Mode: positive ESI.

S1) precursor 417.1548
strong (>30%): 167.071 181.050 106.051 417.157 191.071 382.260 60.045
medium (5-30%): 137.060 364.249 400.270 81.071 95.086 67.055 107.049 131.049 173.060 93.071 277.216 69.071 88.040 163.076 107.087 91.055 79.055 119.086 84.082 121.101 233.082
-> Composition C22H25O8+; not identified further. Estimated probability 0.93. Elutes at 13.1 min.
Peaks:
- 67.055 = C5H7+
- 69.071 = C5H9+
- 79.055 = C6H7+
- 81.071 = C6H9+
- 91.055 = C7H7+
- 93.071 = C7H9+
- 95.086 = C7H11+
- 107.049 = C7H7O+
- 107.087 = C8H11+
- 119.086 = C9H11+
- 121.101 = C9H13+
- 131.049 = C9H7O+
- 137.060 = C8H9O2+
- 163.076 = C10H11O2+
- 167.071 = C9H11O3+
- 173.060 = C11H9O2+
- 181.050 = C9H9O4+
- 191.071 = C11H11O3+
- 233.082 = C13H13O4+ (loss of C9H12O4)
- 417.157 = precursor

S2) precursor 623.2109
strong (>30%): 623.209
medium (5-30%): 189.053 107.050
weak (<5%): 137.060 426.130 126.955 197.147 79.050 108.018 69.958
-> Not annotated. Elutes at 13.2 min.

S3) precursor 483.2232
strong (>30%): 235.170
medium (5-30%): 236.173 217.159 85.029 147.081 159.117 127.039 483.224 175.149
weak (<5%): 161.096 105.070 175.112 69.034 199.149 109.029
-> Composition C24H35O10+; not identified further. Estimated probability 0.97. Elutes at 13.2 min.
Peaks:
- 85.029 = C4H5O2+
- 127.039 = C6H7O3+
- 147.081 = C10H11O+
- 159.117 = C12H15+
- 161.096 = C11H13O+
- 175.149 = C13H19+
- 217.159 = C15H21O+
- 235.170 = C15H23O2+
- 483.224 = precursor

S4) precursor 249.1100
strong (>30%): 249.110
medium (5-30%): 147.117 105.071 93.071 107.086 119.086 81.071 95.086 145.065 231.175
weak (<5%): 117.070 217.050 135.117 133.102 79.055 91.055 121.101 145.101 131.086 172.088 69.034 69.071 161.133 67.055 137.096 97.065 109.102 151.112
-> C12H18NaO4+; most likely C12H18O4 as [M+Na]+. No structure assigned. Another ion of the same compound would help confirm this. Estimated probability 0.92. Elutes at 13.2 min.
Peaks:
- 67.055 = C5H7+ (loss of C7H11NaO4)
- 69.034 = C4H5O+ (loss of C8H13NaO3)
- 69.071 = C5H9+ (loss of C7H9NaO4)
- 79.055 = C6H7+ (loss of C6H11NaO4)
- 81.071 = C6H9+ (loss of C6H9NaO4)
- 91.055 = C7H7+ (loss of C5H11NaO4)
- 93.071 = C7H9+ (loss of C5H9NaO4)
- 95.086 = C7H11+ (loss of C5H7NaO4)
- 97.065 = C6H9O+ (loss of C6H9NaO3)
- 105.071 = C8H9+ (loss of C4H9NaO4)
- 107.086 = C8H11+ (loss of C4H7NaO4)
- 109.102 = C8H13+ (loss of C4H5NaO4)
- 117.070 = C9H9+ (loss of C3H9NaO4)
- 119.086 = C9H11+ (loss of C3H7NaO4)
- 121.101 = C9H13+ (loss of C3H5NaO4)
- 131.086 = C10H11+ (loss of C2H7NaO4)
- 133.102 = C10H13+ (loss of C2H5NaO4)
- 135.117 = C10H15+ (loss of C2H3NaO4)
- 137.096 = C9H13O+ (loss of C3H5NaO3)
- 145.065 = C10H9O+ (loss of C2H9NaO3)
- 145.101 = C11H13+ (loss of CH5NaO4)
- 147.117 = C11H15+ (loss of CH3NaO4)
- 151.112 = C10H15O+ (loss of C2H3NaO3)
- 172.088 = C10H13NaO+•
- 249.110 = precursor

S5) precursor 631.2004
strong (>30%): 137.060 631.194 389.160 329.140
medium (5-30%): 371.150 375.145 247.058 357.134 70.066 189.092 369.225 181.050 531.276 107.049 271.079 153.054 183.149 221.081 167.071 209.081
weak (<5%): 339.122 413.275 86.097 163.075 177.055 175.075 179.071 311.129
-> Unassigned. Elutes at 13.2 min.

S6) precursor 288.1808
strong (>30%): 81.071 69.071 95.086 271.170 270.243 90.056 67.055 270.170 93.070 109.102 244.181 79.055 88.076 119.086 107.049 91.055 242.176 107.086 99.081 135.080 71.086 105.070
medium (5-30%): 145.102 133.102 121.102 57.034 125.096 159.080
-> Composition C14H26NO5+; not identified further. Estimated probability 1.00. Elutes at 13.2 min.
Peaks:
- 57.034 = C3H5O+
- 67.055 = C5H7+
- 69.071 = C5H9+
- 71.086 = C5H11+
- 79.055 = C6H7+
- 81.071 = C6H9+
- 88.076 = C4H10NO+
- 90.056 = C3H8NO2+ (loss of C11H18O3)
- 91.055 = C7H7+ (loss of C7H19NO5)
- 93.070 = C7H9+ (loss of C7H17NO5)
- 95.086 = C7H11+ (loss of C7H15NO5)
- 99.081 = C6H11O+ (loss of C8H15NO4)
- 105.070 = C8H9+ (loss of C6H17NO5)
- 107.049 = C7H7O+ (loss of C7H19NO4)
- 107.086 = C8H11+ (loss of C6H15NO5)
- 109.102 = C8H13+ (loss of C6H13NO5)
- 119.086 = C9H11+ (loss of C5H15NO5)
- 121.102 = C9H13+ (loss of C5H13NO5)
- 125.096 = C8H13O+ (loss of C6H13NO4)
- 133.102 = C10H13+ (loss of C4H13NO5)
- 145.102 = C11H13+ (loss of C3H13NO5)
- 159.080 = C11H11O+ (loss of C3H15NO4)
- 242.176 = C13H24NO3+ (loss of CH2O2)

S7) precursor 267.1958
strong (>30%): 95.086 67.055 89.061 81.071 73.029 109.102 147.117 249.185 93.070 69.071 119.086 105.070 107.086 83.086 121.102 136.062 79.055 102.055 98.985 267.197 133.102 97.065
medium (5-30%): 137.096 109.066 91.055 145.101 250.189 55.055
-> Composition C16H27O3+; not identified further. Estimated probability 1.00. Elutes at 13.2 min.
Peaks:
- 55.055 = C4H7+
- 67.055 = C5H7+
- 69.071 = C5H9+ (loss of C11H18O3)
- 73.029 = C3H5O2+ (loss of C13H22O)
- 79.055 = C6H7+ (loss of C10H20O3)
- 81.071 = C6H9+ (loss of C10H18O3)
- 83.086 = C6H11+ (loss of C10H16O3)
- 91.055 = C7H7+ (loss of C9H20O3)
- 93.070 = C7H9+ (loss of C9H18O3)
- 95.086 = C7H11+ (loss of C9H16O3)
- 97.065 = C6H9O+ (loss of C10H18O2)
- 105.070 = C8H9+ (loss of C8H18O3)
- 107.086 = C8H11+ (loss of C8H16O3)
- 109.066 = C7H9O+ (loss of C9H18O2)
- 109.102 = C8H13+ (loss of C8H14O3)
- 119.086 = C9H11+ (loss of C7H16O3)
- 121.102 = C9H13+ (loss of C7H14O3)
- 133.102 = C10H13+ (loss of C6H14O3)
- 137.096 = C9H13O+ (loss of C7H14O2)
- 145.101 = C11H13+ (loss of C5H14O3)
- 147.117 = C11H15+ (loss of C5H12O3)
- 267.197 = precursor

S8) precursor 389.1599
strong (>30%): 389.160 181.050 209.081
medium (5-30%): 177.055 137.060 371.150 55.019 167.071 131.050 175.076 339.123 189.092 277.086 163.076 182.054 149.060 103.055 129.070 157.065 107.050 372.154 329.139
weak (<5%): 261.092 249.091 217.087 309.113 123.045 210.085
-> Composition C21H25O7+; not identified further. Estimated probability 1.00. Co-elutes with S5, which gives this ion as a fragment: possibly formed in the source. Elutes at 13.2 min.
Peaks:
- 55.019 = C3H3O+
- 103.055 = C8H7+
- 107.050 = C7H7O+
- 123.045 = C7H7O2+
- 129.070 = C10H9+
- 131.050 = C9H7O+
- 137.060 = C8H9O2+
- 149.060 = C9H9O2+
- 157.065 = C11H9O+
- 163.076 = C10H11O2+
- 167.071 = C9H11O3+
- 175.076 = C11H11O2+
- 177.055 = C10H9O3+
- 181.050 = C9H9O4+
- 189.092 = C12H13O2+
- 209.081 = C11H13O4+ (loss of C10H12O3)
- 217.087 = C13H13O3+ (loss of C8H12O4)
- 261.092 = C18H13O2+ (loss of C3H12O5)
- 277.086 = C18H13O3+ (loss of C3H12O4)
- 309.113 = C19H17O4+ (loss of C2H8O3)
- 339.123 = C20H19O5+ (loss of CH6O2)
- 371.150 = C21H23O6+ (loss of H2O)
- 389.160 = precursor

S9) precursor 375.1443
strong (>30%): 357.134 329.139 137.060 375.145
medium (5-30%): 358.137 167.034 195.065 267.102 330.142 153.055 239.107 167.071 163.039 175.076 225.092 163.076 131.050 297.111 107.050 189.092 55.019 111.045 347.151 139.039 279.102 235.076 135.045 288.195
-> Composition C20H23O7+; not identified further. Estimated probability 1.00. Elutes at 13.2 min.
Peaks:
- 55.019 = C3H3O+
- 107.050 = C7H7O+
- 111.045 = C6H7O2+
- 131.050 = C9H7O+
- 135.045 = C8H7O2+
- 137.060 = C8H9O2+
- 139.039 = C7H7O3+
- 153.055 = C8H9O3+
- 163.039 = C9H7O3+
- 163.076 = C10H11O2+
- 167.034 = C8H7O4+
- 167.071 = C9H11O3+
- 175.076 = C11H11O2+
- 189.092 = C12H13O2+ (loss of C8H10O5)
- 195.065 = C10H11O4+ (loss of C10H12O3)
- 225.092 = C15H13O2+ (loss of C5H10O5)
- 239.107 = C16H15O2+ (loss of C4H8O5)
- 267.102 = C17H15O3+ (loss of C3H8O4)
- 329.139 = C19H21O5+ (loss of CH2O2)
- 347.151 = C19H23O6+ (loss of CO)
- 357.134 = C20H21O6+ (loss of H2O)
- 375.145 = precursor

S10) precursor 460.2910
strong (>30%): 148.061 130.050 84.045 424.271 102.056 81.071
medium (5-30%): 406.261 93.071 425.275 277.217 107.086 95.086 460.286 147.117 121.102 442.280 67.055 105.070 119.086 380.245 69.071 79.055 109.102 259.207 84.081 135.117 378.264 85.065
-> C23H42NO8+; most likely C23H41NO8 as [M+H]+. No structure assigned. Estimated probability 0.90. Elutes at 13.2 min.
Peaks:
- 67.055 = C5H7+
- 69.071 = C5H9+
- 79.055 = C6H7+
- 81.071 = C6H9+
- 84.045 = C4H6NO+
- 84.081 = C5H10N+
- 85.065 = C5H9O+
- 93.071 = C7H9+
- 95.086 = C7H11+
- 102.056 = C4H8NO2+
- 105.070 = C8H9+
- 107.086 = C8H11+
- 109.102 = C8H13+
- 119.086 = C9H11+
- 121.102 = C9H13+
- 130.050 = C5H8NO3+
- 135.117 = C10H15+
- 147.117 = C11H15+
- 148.061 = C5H10NO4+
- 277.217 = C18H29O2+ (loss of C5H13NO6)
- 380.245 = C21H34NO5+ (loss of C2H8O3)
- 406.261 = C23H36NO5+ (loss of 3 H2O)
- 424.271 = C23H38NO6+ (loss of 2 H2O)

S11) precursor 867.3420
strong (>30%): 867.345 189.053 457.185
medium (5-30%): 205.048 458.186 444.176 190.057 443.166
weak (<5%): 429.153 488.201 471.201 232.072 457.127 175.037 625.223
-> Unassigned. Elutes at 13.2 min.

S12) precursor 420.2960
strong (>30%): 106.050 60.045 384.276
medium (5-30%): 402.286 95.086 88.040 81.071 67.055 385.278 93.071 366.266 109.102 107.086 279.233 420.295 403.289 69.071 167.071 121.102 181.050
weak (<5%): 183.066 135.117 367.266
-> C21H42NO7+; most likely C21H41NO7 as [M+H]+. No structure assigned. Estimated probability 0.99. Elutes at 13.2 min.
Peaks:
- 60.045 = C2H6NO+
- 67.055 = C5H7+
- 69.071 = C5H9+
- 81.071 = C6H9+
- 88.040 = C3H6NO2+
- 93.071 = C7H9+
- 95.086 = C7H11+
- 106.050 = C3H8NO3+
- 107.086 = C8H11+
- 109.102 = C8H13+
- 121.102 = C9H13+
- 167.071 = C9H11O3+
- 181.050 = C9H9O4+
- 183.066 = C9H11O4+
- 279.233 = C18H31O2+ (loss of C3H11NO5)
- 366.266 = C21H36NO4+ (loss of 3 H2O)
- 384.276 = C21H38NO5+ (loss of 2 H2O)
- 402.286 = C21H40NO6+ (loss of H2O)
- 420.295 = precursor

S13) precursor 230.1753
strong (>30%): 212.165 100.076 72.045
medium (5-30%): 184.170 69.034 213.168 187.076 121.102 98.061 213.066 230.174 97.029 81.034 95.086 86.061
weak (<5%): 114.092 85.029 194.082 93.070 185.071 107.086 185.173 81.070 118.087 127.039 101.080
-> C12H24NO3+; most likely C12H23NO3 as [M+H]+. No structure assigned. Estimated probability 0.99. Elutes at 13.2 min.
Chance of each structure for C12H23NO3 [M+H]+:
- 21% 10-(dimethylamino)-10-oxodecanoic acid, CN(C)C(=O)CCCCCCCCC(=O)O (in silico)
- 79% none of these
Peaks:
- 69.034 = C4H5O+ (loss of C8H19NO2)
- 72.045 = C3H6NO+ (loss of C9H18O2)
- 81.034 = C5H5O+ (loss of C7H19NO2)
- 85.029 = C4H5O2+ (loss of C8H19NO)
- 86.061 = C4H8NO+ (loss of C8H16O2)
- 95.086 = C7H11+ (loss of C5H13NO3)
- 97.029 = C5H5O2+ (loss of C7H19NO)
- 98.061 = C5H8NO+ (loss of C7H16O2)
- 100.076 = C5H10NO+ (loss of C7H14O2)
- 114.092 = C6H12NO+ (loss of C6H12O2)
- 121.102 = C9H13+ (loss of C3H11NO3)
- 184.170 = C11H22NO+ (loss of CH2O2)
- 212.165 = C12H22NO2+ (loss of H2O)
- 230.174 = precursor

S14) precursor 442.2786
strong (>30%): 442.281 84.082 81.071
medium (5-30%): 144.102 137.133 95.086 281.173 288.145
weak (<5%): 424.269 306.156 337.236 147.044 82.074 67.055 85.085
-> C21H41NNaO7+; most likely C21H41NO7 as [M+Na]+. No structure assigned. Another ion of the same compound would help confirm this. Estimated probability 0.92. Elutes at 13.3 min.
Peaks:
- 81.071 = C6H9+
- 84.082 = C5H10N+
- 95.086 = C7H11+
- 137.133 = C10H17+
- 144.102 = C7H14NO2+
- 281.173 = C14H26NaO4+ (loss of C7H15NO3)
- 288.145 = C13H22NO6+ (loss of C8H19NaO)
- 306.156 = C13H24NO7+ (loss of C8H17Na)
- 424.269 = C21H39NNaO6+ (loss of H2O)
- 442.281 = precursor

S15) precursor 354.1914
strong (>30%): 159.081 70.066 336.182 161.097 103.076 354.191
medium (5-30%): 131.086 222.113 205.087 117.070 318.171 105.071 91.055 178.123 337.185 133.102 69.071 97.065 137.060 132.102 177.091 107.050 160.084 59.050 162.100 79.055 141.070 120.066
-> Composition C18H28NO6+; not identified further. Estimated probability 0.99. Elutes at 13.3 min.
Peaks:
- 59.050 = C3H7O+
- 69.071 = C5H9+
- 70.066 = C4H8N+
- 79.055 = C6H7+
- 91.055 = C7H7+
- 97.065 = C6H9O+
- 103.076 = C5H11O2+
- 105.071 = C8H9+
- 107.050 = C7H7O+
- 117.070 = C9H9+
- 120.066 = C4H10NO3+
- 131.086 = C10H11+
- 132.102 = C6H14NO2+
- 133.102 = C10H13+
- 137.060 = C8H9O2+
- 141.070 = C11H9+
- 159.081 = C11H11O+ (loss of C7H17NO5)
- 161.097 = C11H13O+ (loss of C7H15NO5)
- 177.091 = C11H13O2+ (loss of C7H15NO4)
- 178.123 = C11H16NO+ (loss of C7H12O5)
- 205.087 = C12H13O3+ (loss of C6H15NO3)
- 222.113 = C12H16NO3+ (loss of C6H12O3)
- 336.182 = C18H26NO5+ (loss of H2O)
- 354.191 = precursor

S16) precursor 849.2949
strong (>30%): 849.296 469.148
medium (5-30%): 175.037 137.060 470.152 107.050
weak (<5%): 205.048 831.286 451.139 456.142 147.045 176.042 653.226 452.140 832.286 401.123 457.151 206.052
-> C42H50NaO17+; most likely C42H50O17 as [M+Na]+. No structure assigned. Estimated probability 0.90. Elutes at 13.3 min.
Peaks:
- 107.050 = C7H7O+
- 137.060 = C8H9O2+
- 147.045 = C9H7O2+
- 175.037 = C8H8NaO3+
- 205.048 = C9H10NaO4+
- 451.139 = C23H24NaO8+
- 469.148 = C23H26NaO9+
- 831.286 = C42H48NaO16+ (loss of H2O)
- 849.296 = precursor

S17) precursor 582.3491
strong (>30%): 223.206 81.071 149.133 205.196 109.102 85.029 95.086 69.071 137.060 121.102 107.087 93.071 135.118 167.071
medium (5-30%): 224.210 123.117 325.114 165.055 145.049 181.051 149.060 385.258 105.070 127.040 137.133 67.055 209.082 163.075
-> C27H52NO12+; most likely C27H48O12 as [M+NH4]+. No structure assigned. Estimated probability 0.99. Elutes at 13.3 min.
Peaks:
- 67.055 = C5H7+
- 69.071 = C5H9+
- 81.071 = C6H9+
- 85.029 = C4H5O2+
- 93.071 = C7H9+
- 95.086 = C7H11+
- 105.070 = C8H9+
- 107.087 = C8H11+
- 109.102 = C8H13+
- 121.102 = C9H13+
- 123.117 = C9H15+
- 127.040 = C6H7O3+
- 135.118 = C10H15+
- 137.060 = C8H9O2+
- 137.133 = C10H17+
- 145.049 = C6H9O4+
- 149.060 = C9H9O2+
- 149.133 = C11H17+
- 163.075 = C10H11O2+
- 165.055 = C9H9O3+
- 167.071 = C9H11O3+
- 181.051 = C9H9O4+
- 205.196 = C15H25+
- 209.082 = C11H13O4+
- 223.206 = C15H27O+
- 325.114 = C12H21O10+

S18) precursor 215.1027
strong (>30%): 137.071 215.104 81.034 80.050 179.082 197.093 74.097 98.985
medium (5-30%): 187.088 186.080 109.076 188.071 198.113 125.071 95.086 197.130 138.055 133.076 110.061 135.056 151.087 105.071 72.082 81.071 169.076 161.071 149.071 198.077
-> C9H15N2O4+; most likely C9H14N2O4 as [M+H]+. No structure assigned. Estimated probability 0.98. Elutes at 13.3 min.
Chance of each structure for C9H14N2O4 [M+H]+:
- 5% 1-(5-methylpyrazin-2-yl)butane-1,2,3,4-tetrol, Cc1cnc(C(O)C(O)C(O)CO)cn1
- 5% 1-(6-methylpyrazin-2-yl)butane-1,2,3,4-tetrol, Cc1cncc(C(O)C(O)C(O)CO)n1
- 90% none of these
Peaks:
- 72.082 = C4H10N+ (loss of C5H5NO4)
- 74.097 = C4H12N+ (loss of C5H3NO4)
- 80.050 = C5H6N+ (loss of C4H9NO4)
- 81.034 = C5H5O+ (loss of C4H10N2O3)
- 81.071 = C6H9+ (loss of C3H6N2O4)
- 95.086 = C7H11+ (loss of C2H4N2O4)
- 105.071 = C8H9+ (loss of CH6N2O4)
- 109.076 = C6H9N2+ (loss of C3H6O4)
- 110.061 = C6H8NO+ (loss of C3H7NO3)
- 125.071 = C6H9N2O+ (loss of C3H6O3)
- 133.076 = C8H9N2+ (loss of CH6O4)
- 135.056 = C7H7N2O+ (loss of C2H8O3)
- 137.071 = C7H9N2O+ (loss of C2H6O3)
- 138.055 = C7H8NO2+ (loss of C2H7NO2)
- 149.071 = C8H9N2O+ (loss of CH6O3)
- 151.087 = C8H11N2O+ (loss of CH2O2 + H2O)
- 161.071 = C9H9N2O+ (loss of 3 H2O)
- 179.082 = C9H11N2O2+ (loss of 2 H2O)
- 197.093 = C9H13N2O3+ (loss of H2O)
- 198.077 = C9H12NO4+ (loss of NH3)
- 215.104 = precursor

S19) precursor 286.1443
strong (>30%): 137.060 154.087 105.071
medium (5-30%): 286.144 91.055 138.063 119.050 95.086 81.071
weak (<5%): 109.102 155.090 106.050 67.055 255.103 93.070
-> C17H20NO3+; most likely C17H19NO3 as [M+H]+. No structure assigned. Estimated probability 0.99. Elutes at 13.3 min.
Chance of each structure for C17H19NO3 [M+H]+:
- 24% N-[2-(3,4-dihydroxyphenyl)ethyl]-3-phenylpropanamide, O=C(CCc1ccccc1)NCCc1ccc(O)c(O)c1
- 76% none of these
Peaks:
- 81.071 = C6H9+
- 91.055 = C7H7+ (loss of C10H13NO3)
- 95.086 = C7H11+ (loss of C10H9NO3)
- 105.071 = C8H9+ (loss of C9H11NO3)
- 109.102 = C8H13+ (loss of C9H7NO3)
- 119.050 = C8H7O+ (loss of C9H13NO2)
- 137.060 = C8H9O2+ (loss of C9H11NO)
- 154.087 = C8H12NO2+ (loss of C9H8O)
- 286.144 = precursor

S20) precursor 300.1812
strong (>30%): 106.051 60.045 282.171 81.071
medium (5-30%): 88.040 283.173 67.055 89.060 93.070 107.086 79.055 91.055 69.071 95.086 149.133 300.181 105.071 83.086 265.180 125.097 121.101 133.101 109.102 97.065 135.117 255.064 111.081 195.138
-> Composition C15H26NO5+; not identified further. Estimated probability 1.00. Elutes at 13.3 min.
Peaks:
- 60.045 = C2H6NO+
- 67.055 = C5H7+
- 69.071 = C5H9+
- 79.055 = C6H7+
- 81.071 = C6H9+
- 83.086 = C6H11+
- 88.040 = C3H6NO2+
- 89.060 = C4H9O2+
- 91.055 = C7H7+
- 93.070 = C7H9+
- 95.086 = C7H11+
- 97.065 = C6H9O+
- 105.071 = C8H9+ (loss of C7H17NO5)
- 106.051 = C3H8NO3+ (loss of C12H18O2)
- 107.086 = C8H11+ (loss of C7H15NO5)
- 109.102 = C8H13+ (loss of C7H13NO5)
- 111.081 = C7H11O+ (loss of C8H15NO4)
- 121.101 = C9H13+ (loss of C6H13NO5)
- 125.097 = C8H13O+ (loss of C7H13NO4)
- 133.101 = C10H13+ (loss of C5H13NO5)
- 135.117 = C10H15+ (loss of C5H11NO5)
- 149.133 = C11H17+ (loss of C4H9NO5)
- 282.171 = C15H24NO4+ (loss of H2O)
- 300.181 = precursor

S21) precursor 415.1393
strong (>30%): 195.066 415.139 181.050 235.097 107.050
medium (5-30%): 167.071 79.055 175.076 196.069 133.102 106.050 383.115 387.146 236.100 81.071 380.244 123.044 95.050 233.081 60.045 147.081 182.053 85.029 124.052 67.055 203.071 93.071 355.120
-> Composition C22H23O8+; not identified further. Estimated probability 0.97. Elutes at 13.3 min.
Peaks:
- 67.055 = C5H7+
- 79.055 = C6H7+
- 81.071 = C6H9+
- 85.029 = C4H5O2+
- 93.071 = C7H9+
- 95.050 = C6H7O+
- 107.050 = C7H7O+
- 123.044 = C7H7O2+
- 133.102 = C10H13+
- 147.081 = C10H11O+
- 167.071 = C9H11O3+
- 175.076 = C11H11O2+
- 181.050 = C9H9O4+
- 195.066 = C10H11O4+
- 203.071 = C12H11O3+
- 235.097 = C13H15O4+ (loss of C9H8O4)
- 355.120 = C20H19O6+ (loss of C2H4O2)
- 383.115 = C21H19O7+ (loss of CH4O)
- 387.146 = C21H23O7+ (loss of CO)
- 415.139 = precursor

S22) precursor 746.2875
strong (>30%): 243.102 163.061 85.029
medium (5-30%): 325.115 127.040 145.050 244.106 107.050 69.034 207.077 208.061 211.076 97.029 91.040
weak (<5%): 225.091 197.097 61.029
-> C33H48NO18+; most likely C33H44O18 as [M+NH4]+. No structure assigned. Estimated probability 0.99. Elutes at 13.3 min.
Peaks:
- 69.034 = C4H5O+
- 85.029 = C4H5O2+
- 91.040 = C3H7O3+
- 97.029 = C5H5O2+
- 107.050 = C7H7O+
- 127.040 = C6H7O3+
- 145.050 = C6H9O4+
- 163.061 = C6H11O5+
- 208.061 = C10H10NO4+
- 211.076 = C14H11O2+
- 225.091 = C15H13O2+
- 243.102 = C15H15O3+
- 325.115 = C12H21O10+

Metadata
Organism: Cyrtopodium glutiniferum
Instrument: Q Exactive Plus
Preparation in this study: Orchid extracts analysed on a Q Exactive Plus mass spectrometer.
Data set: Cyrtopodium glutiniferum Atlantic Forest
